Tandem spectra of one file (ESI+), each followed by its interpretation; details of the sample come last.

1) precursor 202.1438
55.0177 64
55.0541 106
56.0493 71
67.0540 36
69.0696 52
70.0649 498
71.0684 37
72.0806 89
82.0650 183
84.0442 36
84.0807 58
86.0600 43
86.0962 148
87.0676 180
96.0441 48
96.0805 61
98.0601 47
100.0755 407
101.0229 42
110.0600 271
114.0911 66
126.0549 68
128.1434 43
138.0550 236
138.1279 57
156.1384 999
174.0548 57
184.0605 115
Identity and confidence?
Likely formula C10H19NO3 ([M+H]+, ion C10H20NO3+). Class: Carboxylic acids and derivatives. Confidence 0.95. Elutes at 1.8 min.
Assigned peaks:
  55.0177 = C3H3O+
  55.0541 = C4H7+
  56.0493 = C3H6N+
  69.0696 = C5H9+
  70.0649 = C4H8N+
  72.0806 = C4H10N+
  82.0650 = C5H8N+
  84.0807 = C5H10N+
  86.0600 = C4H8NO+
  86.0962 = C5H12N+
  96.0441 = C5H6NO+
  96.0805 = C6H10N+
  98.0601 = C5H8NO+
  100.0755 = C5H10NO+
  101.0229 = C4H5O3+
  110.0600 = C6H8NO+
  114.0911 = C6H12NO+
  128.1434 = C8H18N+
  138.1279 = C9H16N+
  156.1384 = C9H18NO+
Ranked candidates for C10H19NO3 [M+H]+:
  CC(=O)C(C)NC(CC(C)C)C(=O)O (in silico): 0.11
  3-hydroxy-2-[methyl(pent-1-enyl)amino]butanoic acid, CCCC=CN(C)C(C(=O)O)C(C)O: 0.04
  4-methyl-2-(2-oxobutylamino)pentanoic acid, CCC(=O)CNC(CC(C)C)C(=O)O: 0.04
  other: 0.81

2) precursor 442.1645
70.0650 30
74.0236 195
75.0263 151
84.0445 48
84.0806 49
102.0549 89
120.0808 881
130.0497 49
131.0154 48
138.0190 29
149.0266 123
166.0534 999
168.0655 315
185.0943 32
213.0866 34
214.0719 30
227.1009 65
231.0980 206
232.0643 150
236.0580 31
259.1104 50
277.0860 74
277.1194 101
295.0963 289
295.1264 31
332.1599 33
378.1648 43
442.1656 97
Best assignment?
Likely formula C19H27N3O7S ([M+H]+, ion C19H28N3O7S+). Class: Carboxylic acids and derivatives. Confidence 1.00. Elutes at 1.9 min.
Assigned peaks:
  74.0236 = C2H4NO2+
  75.0263 = C3H7S+
  84.0445 = C4H6NO+
  84.0806 = C5H10N+
  102.0549 = C4H8NO2+
  120.0808 = C8H10N+
  130.0497 = C5H8NO3+
  131.0154 = C5H7O2S+
  149.0266 = C5H9O3S+
  166.0534 = C5H12NO3S+
  168.0655 = C8H10NO3+
  231.0980 = C9H15N2O5+
  232.0643 = C9H14NO4S+
  259.1104 = C11H19N2O3S+
  378.1648 = C18H24N3O6+
  442.1656 = C19H28N3O7S+ (precursor)

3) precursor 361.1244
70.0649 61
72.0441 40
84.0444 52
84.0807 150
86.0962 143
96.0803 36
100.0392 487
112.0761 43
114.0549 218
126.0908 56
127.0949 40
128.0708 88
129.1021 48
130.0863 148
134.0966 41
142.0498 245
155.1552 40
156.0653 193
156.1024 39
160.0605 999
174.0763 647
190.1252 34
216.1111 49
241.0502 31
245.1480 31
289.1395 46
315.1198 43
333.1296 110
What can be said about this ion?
Ion formula probably C14H21N2O9+. This ion alone may not settle the call. Confidence 0.63. Elutes at 1.9 min.
Assigned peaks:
  70.0649 = C4H8N+
  84.0444 = C4H6NO+
  84.0807 = C5H10N+
  86.0962 = C5H12N+
  100.0392 = C4H6NO2+
  112.0761 = C6H10NO+
  114.0549 = C5H8NO2+
  126.0908 = C7H12NO+
  128.0708 = C6H10NO2+
  129.1021 = C6H13N2O+
  130.0863 = C6H12NO2+
  134.0966 = C9H12N+
  142.0498 = C6H8NO3+
  156.0653 = C7H10NO3+
  160.0605 = C6H10NO4+
  174.0763 = C7H12NO4+
  289.1395 = C12H21N2O6+
  333.1296 = C13H21N2O8+

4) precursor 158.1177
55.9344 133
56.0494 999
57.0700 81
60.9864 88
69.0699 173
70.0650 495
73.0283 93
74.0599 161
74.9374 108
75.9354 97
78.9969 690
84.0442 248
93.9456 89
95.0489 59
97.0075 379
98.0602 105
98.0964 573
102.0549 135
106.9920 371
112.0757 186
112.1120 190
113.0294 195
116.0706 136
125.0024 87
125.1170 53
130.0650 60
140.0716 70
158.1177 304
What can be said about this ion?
Ion formula C8H16NO2+; adduct and structure open. Confidence 0.99. Elutes at 1.9 min.
Assigned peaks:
  56.0494 = C3H6N+
  57.0700 = C4H9+
  69.0699 = C5H9+
  70.0650 = C4H8N+
  73.0283 = C3H5O2+
  74.0599 = C3H8NO+
  84.0442 = C4H6NO+
  95.0489 = C6H7O+
  98.0602 = C5H8NO+
  98.0964 = C6H12N+
  102.0549 = C4H8NO2+
  112.0757 = C6H10NO+
  112.1120 = C7H14N+
  116.0706 = C5H10NO2+
  158.1177 = C8H16NO2+ (precursor)

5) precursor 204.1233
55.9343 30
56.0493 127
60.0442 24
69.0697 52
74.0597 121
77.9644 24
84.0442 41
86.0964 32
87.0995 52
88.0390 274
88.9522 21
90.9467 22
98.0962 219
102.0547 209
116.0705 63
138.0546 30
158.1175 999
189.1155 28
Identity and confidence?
Ion formula C9H18NO4+; adduct and structure open. Class: Carboxylic acids and derivatives. Confidence 1.00. Elutes at 1.9 min.
Assigned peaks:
  56.0493 = C3H6N+
  69.0697 = C5H9+
  74.0597 = C3H8NO+
  84.0442 = C4H6NO+
  88.0390 = C3H6NO2+
  98.0962 = C6H12N+
  102.0547 = C4H8NO2+
  116.0705 = C5H10NO2+
  158.1175 = C8H16NO2+

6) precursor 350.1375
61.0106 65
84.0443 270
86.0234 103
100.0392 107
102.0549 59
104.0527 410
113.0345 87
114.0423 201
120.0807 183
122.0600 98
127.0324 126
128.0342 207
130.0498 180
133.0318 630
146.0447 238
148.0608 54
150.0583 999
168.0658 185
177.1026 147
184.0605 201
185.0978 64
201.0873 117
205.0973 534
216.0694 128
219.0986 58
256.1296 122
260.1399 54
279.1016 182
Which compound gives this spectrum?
Likely formula C13H23N3O6S ([M+H]+, ion C13H24N3O6S+). Confidence 0.95. Elutes at 1.9 min.
Assigned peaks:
  61.0106 = C2H5S+
  84.0443 = C4H6NO+
  86.0234 = C3H4NO2+
  100.0392 = C4H6NO2+
  102.0549 = C4H8NO2+
  104.0527 = C4H10NS+
  113.0345 = C4H5N2O2+
  120.0807 = C8H10N+
  122.0600 = C7H8NO+
  127.0324 = C5H7N2S+
  128.0342 = C5H6NO3+
  130.0498 = C5H8NO3+
  133.0318 = C5H9O2S+
  146.0447 = C5H8NO4+
  148.0608 = C5H10NO4+
  150.0583 = C5H12NO2S+
  168.0658 = C8H10NO3+
  177.1026 = C10H13N2O+
  184.0605 = C8H10NO4+
  201.0873 = C8H13N2O4+
  205.0973 = C11H13N2O2+
  216.0694 = C9H14NO3S+
  256.1296 = C11H18N3O4+
  279.1016 = C10H19N2O5S+
Ranked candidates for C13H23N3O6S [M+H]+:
  CSCCC(NC(=O)CCC(NC(=O)C(C)N)C(=O)O)C(=O)O (in silico): 0.22
  other: 0.78

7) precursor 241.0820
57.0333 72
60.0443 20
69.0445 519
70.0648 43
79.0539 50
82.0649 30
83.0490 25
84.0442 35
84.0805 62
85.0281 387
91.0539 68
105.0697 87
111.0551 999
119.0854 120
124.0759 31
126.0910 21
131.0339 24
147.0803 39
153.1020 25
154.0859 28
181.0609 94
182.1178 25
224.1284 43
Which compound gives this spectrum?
Ion formula C10H13N2O5+; adduct and structure open. Possibly formed in the source. Confidence 0.99. Elutes at 1.9 min.
Assigned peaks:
  57.0333 = C3H5O+
  69.0445 = C3H5N2+
  70.0648 = C4H8N+
  79.0539 = C6H7+
  84.0805 = C5H10N+
  85.0281 = C4H5O2+
  91.0539 = C7H7+
  105.0697 = C8H9+
  111.0551 = C5H7N2O+
  119.0854 = C9H11+
  181.0609 = C8H9N2O3+

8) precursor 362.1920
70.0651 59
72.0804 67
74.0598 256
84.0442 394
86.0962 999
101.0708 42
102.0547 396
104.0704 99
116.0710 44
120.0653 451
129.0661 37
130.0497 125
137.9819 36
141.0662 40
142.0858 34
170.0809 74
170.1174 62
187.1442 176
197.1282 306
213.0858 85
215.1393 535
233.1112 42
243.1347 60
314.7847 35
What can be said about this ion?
Likely formula C15H27N3O7 ([M+H]+, ion C15H28N3O7+). Confidence 0.94. Elutes at 1.9 min.
Assigned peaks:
  70.0651 = C4H8N+
  72.0804 = C4H10N+
  74.0598 = C3H8NO+
  84.0442 = C4H6NO+
  86.0962 = C5H12N+
  101.0708 = C4H9N2O+
  102.0547 = C4H8NO2+
  104.0704 = C4H10NO2+
  116.0710 = C5H10NO2+
  120.0653 = C4H10NO3+
  130.0497 = C5H8NO3+
  141.0662 = C6H9N2O2+
  170.0809 = C8H12NO3+
  170.1174 = C9H16NO2+
  187.1442 = C9H19N2O2+
  197.1282 = C10H17N2O2+
  213.0858 = C9H13N2O4+
  215.1393 = C10H19N2O3+
Ranked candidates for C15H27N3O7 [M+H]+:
  Leu-Thr-Glu, CC(C)CC(N)C(=O)NC(C(=O)NC(CCC(=O)O)C(=O)O)C(C)O: 0.12
  Ile-Thr-Glu, CCC(C)C(N)C(=O)NC(C(=O)NC(CCC(=O)O)C(=O)O)C(C)O: 0.09
  other: 0.79

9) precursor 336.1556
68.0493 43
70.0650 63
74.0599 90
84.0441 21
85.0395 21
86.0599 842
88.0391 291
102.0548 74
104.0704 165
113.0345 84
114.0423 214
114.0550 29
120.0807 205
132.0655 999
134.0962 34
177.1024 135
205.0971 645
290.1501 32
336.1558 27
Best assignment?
Likely formula C16H21N3O5 ([M+H]+, ion C16H22N3O5+). Class: Carboxylic acids and derivatives. Confidence 0.86. Elutes at 1.9 min.
Assigned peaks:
  68.0493 = C4H6N+
  70.0650 = C4H8N+
  74.0599 = C3H8NO+
  86.0599 = C4H8NO+
  88.0391 = C3H6NO2+
  102.0548 = C4H8NO2+
  104.0704 = C4H10NO2+
  113.0345 = C4H5N2O2+
  120.0807 = C8H10N+
  132.0655 = C5H10NO3+
  177.1024 = C10H13N2O+
  205.0971 = C11H13N2O2+
  336.1558 = C16H22N3O5+ (precursor)

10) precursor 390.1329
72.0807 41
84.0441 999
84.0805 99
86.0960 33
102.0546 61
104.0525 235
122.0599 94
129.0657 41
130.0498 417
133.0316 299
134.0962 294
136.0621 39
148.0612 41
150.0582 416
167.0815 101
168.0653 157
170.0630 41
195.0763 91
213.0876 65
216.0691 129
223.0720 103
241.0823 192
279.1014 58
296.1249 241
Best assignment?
Ion formula C15H24N3O7S+; adduct and structure open. Class: Carboxylic acids and derivatives. Confidence 0.93. Elutes at 1.9 min.
Assigned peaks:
  72.0807 = C4H10N+
  84.0441 = C4H6NO+
  84.0805 = C5H10N+
  102.0546 = C4H8NO2+
  104.0525 = C4H10NS+
  122.0599 = C7H8NO+
  129.0657 = C5H9N2O2+
  130.0498 = C5H8NO3+
  133.0316 = C5H9O2S+
  134.0962 = C9H12N+
  148.0612 = C5H10NO4+
  150.0582 = C5H12NO2S+
  167.0815 = C8H11N2O2+
  168.0653 = C8H10NO3+
  170.0630 = C8H12NOS+
  195.0763 = C9H11N2O3+
  213.0876 = C9H13N2O4+
  216.0691 = C9H14NO3S+
  223.0720 = C10H11N2O4+
  241.0823 = C10H13N2O5+
  279.1014 = C10H19N2O5S+

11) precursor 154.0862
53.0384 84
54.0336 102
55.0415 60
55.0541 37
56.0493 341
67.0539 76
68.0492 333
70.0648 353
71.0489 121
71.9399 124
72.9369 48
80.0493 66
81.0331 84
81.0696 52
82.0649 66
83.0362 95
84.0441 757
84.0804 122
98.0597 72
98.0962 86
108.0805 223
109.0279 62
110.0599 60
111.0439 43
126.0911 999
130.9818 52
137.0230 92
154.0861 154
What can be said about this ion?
Ion formula C8H12NO2+; adduct and structure open. Confidence 0.99. Elutes at 2.0 min.
Assigned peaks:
  53.0384 = C4H5+
  54.0336 = C3H4N+
  56.0493 = C3H6N+
  67.0539 = C5H7+
  68.0492 = C4H6N+
  70.0648 = C4H8N+
  71.0489 = C4H7O+
  80.0493 = C5H6N+
  81.0331 = C5H5O+
  81.0696 = C6H9+
  82.0649 = C5H8N+
  84.0441 = C4H6NO+
  84.0804 = C5H10N+
  98.0597 = C5H8NO+
  98.0962 = C6H12N+
  108.0805 = C7H10N+
  109.0279 = C6H5O2+
  110.0599 = C6H8NO+
  111.0439 = C6H7O2+
  126.0911 = C7H12NO+
  154.0861 = C8H12NO2+ (precursor)

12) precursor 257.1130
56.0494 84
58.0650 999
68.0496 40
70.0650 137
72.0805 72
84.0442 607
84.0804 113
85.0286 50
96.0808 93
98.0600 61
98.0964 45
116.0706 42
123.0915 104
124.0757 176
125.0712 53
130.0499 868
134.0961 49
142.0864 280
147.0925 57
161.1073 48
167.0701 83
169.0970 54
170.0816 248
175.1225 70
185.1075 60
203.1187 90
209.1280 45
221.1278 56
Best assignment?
Ion formula C11H17N2O5+; adduct and structure open. Class: Carboxylic acids and derivatives. Confidence 0.96. Elutes at 2.0 min.
Assigned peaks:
  56.0494 = C3H6N+
  58.0650 = C3H8N+
  68.0496 = C4H6N+
  70.0650 = C4H8N+
  72.0805 = C4H10N+
  84.0442 = C4H6NO+
  84.0804 = C5H10N+
  85.0286 = C4H5O2+
  96.0808 = C6H10N+
  98.0600 = C5H8NO+
  98.0964 = C6H12N+
  116.0706 = C5H10NO2+
  123.0915 = C7H11N2+
  124.0757 = C7H10NO+
  125.0712 = C6H9N2O+
  130.0499 = C5H8NO3+
  134.0961 = C9H12N+
  142.0864 = C7H12NO2+
  147.0925 = C9H11N2+
  161.1073 = C10H13N2+
  167.0701 = C9H11O3+
  169.0970 = C8H13N2O2+
  170.0816 = C8H12NO3+

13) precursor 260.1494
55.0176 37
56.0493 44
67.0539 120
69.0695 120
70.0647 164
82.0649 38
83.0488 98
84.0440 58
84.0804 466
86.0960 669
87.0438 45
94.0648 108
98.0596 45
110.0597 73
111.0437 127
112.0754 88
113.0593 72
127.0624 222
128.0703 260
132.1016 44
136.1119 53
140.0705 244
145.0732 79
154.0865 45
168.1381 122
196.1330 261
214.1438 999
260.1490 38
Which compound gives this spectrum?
Likely formula C12H21NO5 ([M+H]+, ion C12H22NO5+). Class: Carboxylic acids and derivatives. Confidence 0.98. Elutes at 2.0 min.
Assigned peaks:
  56.0493 = C3H6N+
  67.0539 = C5H7+
  69.0695 = C5H9+
  70.0647 = C4H8N+
  83.0488 = C5H7O+
  84.0440 = C4H6NO+
  84.0804 = C5H10N+
  86.0960 = C5H12N+
  87.0438 = C4H7O2+
  94.0648 = C6H8N+
  98.0596 = C5H8NO+
  110.0597 = C6H8NO+
  111.0437 = C6H7O2+
  112.0754 = C6H10NO+
  113.0593 = C6H9O2+
  128.0703 = C6H10NO2+
  132.1016 = C6H14NO2+
  136.1119 = C9H14N+
  140.0705 = C7H10NO2+
  154.0865 = C8H12NO2+
  168.1381 = C10H18NO+
  196.1330 = C11H18NO2+
  214.1438 = C11H20NO3+
  260.1490 = C12H22NO5+ (precursor)
Ranked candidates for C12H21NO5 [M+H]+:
  CC(=O)C(CCC(=O)O)NC(CC(C)C)C(=O)O (in silico): 0.10
  other: 0.90

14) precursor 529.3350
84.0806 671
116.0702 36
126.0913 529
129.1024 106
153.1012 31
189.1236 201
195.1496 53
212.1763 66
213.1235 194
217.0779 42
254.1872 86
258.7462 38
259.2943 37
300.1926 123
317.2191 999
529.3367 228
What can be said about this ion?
Likely formula C24H44N6O7 ([M+H]+, ion C24H45N6O7+). Class: Carboxylic acids and derivatives. Confidence 0.97. Elutes at 2.0 min.
Assigned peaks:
  84.0806 = C5H10N+
  126.0913 = C7H12NO+
  129.1024 = C6H13N2O+
  189.1236 = C8H17N2O3+
  195.1496 = C11H19N2O+
  212.1763 = C11H22N3O+
  213.1235 = C10H17N2O3+
  529.3367 = C24H45N6O7+ (precursor)

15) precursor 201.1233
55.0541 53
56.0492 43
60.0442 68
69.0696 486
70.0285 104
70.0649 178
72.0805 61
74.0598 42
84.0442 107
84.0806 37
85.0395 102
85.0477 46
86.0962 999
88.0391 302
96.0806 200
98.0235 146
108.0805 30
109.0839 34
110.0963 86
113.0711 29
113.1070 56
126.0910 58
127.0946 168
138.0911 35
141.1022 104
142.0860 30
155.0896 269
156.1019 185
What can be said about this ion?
Ion formula C9H17N2O3+; adduct and structure open. Confidence 0.98. Elutes at 2.0 min.
Assigned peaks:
  55.0541 = C4H7+
  56.0492 = C3H6N+
  60.0442 = C2H6NO+
  69.0696 = C5H9+
  70.0285 = C3H4NO+
  70.0649 = C4H8N+
  72.0805 = C4H10N+
  74.0598 = C3H8NO+
  84.0442 = C4H6NO+
  85.0395 = C3H5N2O+
  86.0962 = C5H12N+
  88.0391 = C3H6NO2+
  96.0806 = C6H10N+
  98.0235 = C4H4NO2+
  110.0963 = C7H12N+
  113.1070 = C6H13N2+
  126.0910 = C7H12NO+
  141.1022 = C7H13N2O+
  156.1019 = C8H14NO2+
Ranked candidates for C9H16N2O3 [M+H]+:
  CC(C)CC1N=C(O)C(CO)N=C1O: 0.11
  Cyclo-(Ile-Ser), CCC(C)C1NC(=O)C(CO)NC1=O: 0.04
  other: 0.85

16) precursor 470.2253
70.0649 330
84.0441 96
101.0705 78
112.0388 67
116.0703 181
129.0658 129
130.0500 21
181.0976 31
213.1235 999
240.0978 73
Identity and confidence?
Ion formula C20H32N5O8+; adduct and structure open. Class: Polypeptides. Confidence 1.00. Elutes at 2.0 min.
Assigned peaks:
  70.0649 = C4H8N+
  84.0441 = C4H6NO+
  101.0705 = C4H9N2O+
  112.0388 = C5H6NO2+
  116.0703 = C5H10NO2+
  129.0658 = C5H9N2O2+
  213.1235 = C10H17N2O3+
  240.0978 = C10H14N3O4+

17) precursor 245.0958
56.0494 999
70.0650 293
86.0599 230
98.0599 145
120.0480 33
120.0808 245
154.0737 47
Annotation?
Ion formula C10H17N2O3S+; adduct and structure open. Confidence 0.97. Elutes at 2.0 min.
Assigned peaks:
  56.0494 = C3H6N+
  70.0650 = C4H8N+
  86.0599 = C4H8NO+
  98.0599 = C5H8NO+
  120.0808 = C8H10N+
Ranked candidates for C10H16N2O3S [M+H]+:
  Cyclo(L-Pro-OMet), C[S+]([O-])CCC1NC(=O)C2CCCN2C1=O: 0.20
  CSCCC1NC(=O)C2CC(O)CN2C1=O: 0.04
  other: 0.76

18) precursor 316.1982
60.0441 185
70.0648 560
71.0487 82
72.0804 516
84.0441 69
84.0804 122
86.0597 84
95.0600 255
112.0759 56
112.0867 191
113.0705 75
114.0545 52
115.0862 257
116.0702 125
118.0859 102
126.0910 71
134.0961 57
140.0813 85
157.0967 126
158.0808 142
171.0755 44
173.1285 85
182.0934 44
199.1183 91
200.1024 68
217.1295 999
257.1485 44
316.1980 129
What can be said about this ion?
Likely formula C13H25N5O4 ([M+H]+, ion C13H26N5O4+). Class: Carboxylic acids and derivatives. Confidence 0.99. Elutes at 2.1 min.
Assigned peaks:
  60.0441 = C2H6NO+
  70.0648 = C4H8N+
  71.0487 = C4H7O+
  72.0804 = C4H10N+
  84.0441 = C4H6NO+
  84.0804 = C5H10N+
  86.0597 = C4H8NO+
  95.0600 = C5H7N2+
  112.0759 = C6H10NO+
  112.0867 = C5H10N3+
  113.0705 = C5H9N2O+
  114.0545 = C5H8NO2+
  115.0862 = C5H11N2O+
  116.0702 = C5H10NO2+
  118.0859 = C5H12NO2+
  126.0910 = C7H12NO+
  134.0961 = C9H12N+
  140.0813 = C6H10N3O+
  157.0967 = C7H13N2O2+
  158.0808 = C7H12NO3+
  171.0755 = C7H11N2O3+
  173.1285 = C8H17N2O2+
  199.1183 = C8H15N4O2+
  200.1024 = C8H14N3O3+
  217.1295 = C8H17N4O3+
  257.1485 = C12H21N2O4+
  316.1980 = C13H26N5O4+ (precursor)
Ranked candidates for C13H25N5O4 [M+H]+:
  CC(=O)NC(CCCN=C(N)N)C(=O)NC(C(=O)O)C(C)C: 0.20
  other: 0.80

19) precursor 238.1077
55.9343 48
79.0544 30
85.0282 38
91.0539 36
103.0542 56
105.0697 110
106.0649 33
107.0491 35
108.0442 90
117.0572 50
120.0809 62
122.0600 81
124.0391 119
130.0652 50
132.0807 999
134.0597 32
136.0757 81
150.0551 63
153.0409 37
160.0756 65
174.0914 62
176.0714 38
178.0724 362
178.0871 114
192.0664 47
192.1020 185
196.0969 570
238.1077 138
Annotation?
Likely formula C12H15NO4 ([M+H]+, ion C12H16NO4+). Confidence 0.96. Elutes at 2.1 min.
Assigned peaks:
  103.0542 = C8H7+
  105.0697 = C8H9+
  108.0442 = C6H6NO+
  120.0809 = C8H10N+
  122.0600 = C7H8NO+
  124.0391 = C6H6NO2+
  130.0652 = C9H8N+
  132.0807 = C9H10N+
  136.0757 = C8H10NO+
  150.0551 = C8H8NO2+
  160.0756 = C10H10NO+
  174.0914 = C11H12NO+
  192.1020 = C11H14NO2+
  196.0969 = C10H14NO3+
  238.1077 = C12H16NO4+ (precursor)

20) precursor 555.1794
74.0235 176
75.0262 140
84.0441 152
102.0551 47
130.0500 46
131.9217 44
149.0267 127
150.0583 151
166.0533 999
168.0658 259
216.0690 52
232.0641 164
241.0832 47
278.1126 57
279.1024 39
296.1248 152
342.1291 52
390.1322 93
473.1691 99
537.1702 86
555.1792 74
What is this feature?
Likely formula C20H34N4O10S2 ([M+H]+, ion C20H35N4O10S2+). Class: Carboxylic acids and derivatives. Confidence 0.91. Elutes at 2.1 min.
Assigned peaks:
  74.0235 = C2H4NO2+
  75.0262 = C3H7S+
  84.0441 = C4H6NO+
  102.0551 = C4H8NO2+
  130.0500 = C5H8NO3+
  149.0267 = C5H9O3S+
  150.0583 = C5H12NO2S+
  166.0533 = C5H12NO3S+
  168.0658 = C8H10NO3+
  216.0690 = C9H14NO3S+
  232.0641 = C9H14NO4S+
  241.0832 = C11H17N2S2+
  278.1126 = C13H16N3O4+
  390.1322 = C15H24N3O7S+
  473.1691 = C19H29N4O8S+
  555.1792 = C20H35N4O10S2+ (precursor)

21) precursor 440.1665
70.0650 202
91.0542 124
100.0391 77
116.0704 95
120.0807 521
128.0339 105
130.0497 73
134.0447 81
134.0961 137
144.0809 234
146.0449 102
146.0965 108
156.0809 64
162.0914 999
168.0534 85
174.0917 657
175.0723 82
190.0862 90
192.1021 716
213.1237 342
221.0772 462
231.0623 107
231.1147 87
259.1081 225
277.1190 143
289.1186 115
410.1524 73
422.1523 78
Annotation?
Likely formula C19H25N3O9 ([M+H]+, ion C19H26N3O9+). Confidence 0.94. Elutes at 2.1 min.
Assigned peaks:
  70.0650 = C4H8N+
  91.0542 = C7H7+
  100.0391 = C4H6NO2+
  116.0704 = C5H10NO2+
  120.0807 = C8H10N+
  128.0339 = C5H6NO3+
  130.0497 = C5H8NO3+
  134.0447 = C4H8NO4+
  134.0961 = C9H12N+
  144.0809 = C10H10N+
  146.0449 = C5H8NO4+
  146.0965 = C10H12N+
  156.0809 = C11H10N+
  162.0914 = C10H12NO+
  174.0917 = C11H12NO+
  190.0862 = C11H12NO2+
  192.1021 = C11H14NO2+
  213.1237 = C10H17N2O3+
  221.0772 = C7H13N2O6+
  259.1081 = C14H15N2O3+
  277.1190 = C14H17N2O4+
  289.1186 = C15H17N2O4+

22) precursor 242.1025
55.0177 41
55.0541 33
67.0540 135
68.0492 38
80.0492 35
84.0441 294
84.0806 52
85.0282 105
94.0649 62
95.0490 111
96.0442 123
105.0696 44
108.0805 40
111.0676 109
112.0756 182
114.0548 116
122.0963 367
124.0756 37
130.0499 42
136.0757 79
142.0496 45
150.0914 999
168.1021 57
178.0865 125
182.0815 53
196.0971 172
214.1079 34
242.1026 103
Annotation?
Ion formula C11H16NO5+; adduct and structure open. Class: Carboxylic acids and derivatives. Confidence 0.99. Elutes at 2.1 min.
Assigned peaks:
  55.0177 = C3H3O+
  67.0540 = C5H7+
  84.0441 = C4H6NO+
  84.0806 = C5H10N+
  85.0282 = C4H5O2+
  94.0649 = C6H8N+
  95.0490 = C6H7O+
  96.0442 = C5H6NO+
  105.0696 = C8H9+
  108.0805 = C7H10N+
  112.0756 = C6H10NO+
  114.0548 = C5H8NO2+
  122.0963 = C8H12N+
  130.0499 = C5H8NO3+
  136.0757 = C8H10NO+
  142.0496 = C6H8NO3+
  150.0914 = C9H12NO+
  168.1021 = C9H14NO2+
  178.0865 = C10H12NO2+
  182.0815 = C9H12NO3+
  196.0971 = C10H14NO3+
  242.1026 = C11H16NO5+ (precursor)

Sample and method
Organism or sample type: Amycolatopsis japonicum
Acquired on: Orbitrap ID-X
Preparation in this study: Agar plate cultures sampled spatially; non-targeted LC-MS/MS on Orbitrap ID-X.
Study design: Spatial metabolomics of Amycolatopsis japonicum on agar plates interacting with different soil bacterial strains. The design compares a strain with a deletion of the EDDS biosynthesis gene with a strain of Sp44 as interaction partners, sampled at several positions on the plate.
Setting: agar plate
Dataset: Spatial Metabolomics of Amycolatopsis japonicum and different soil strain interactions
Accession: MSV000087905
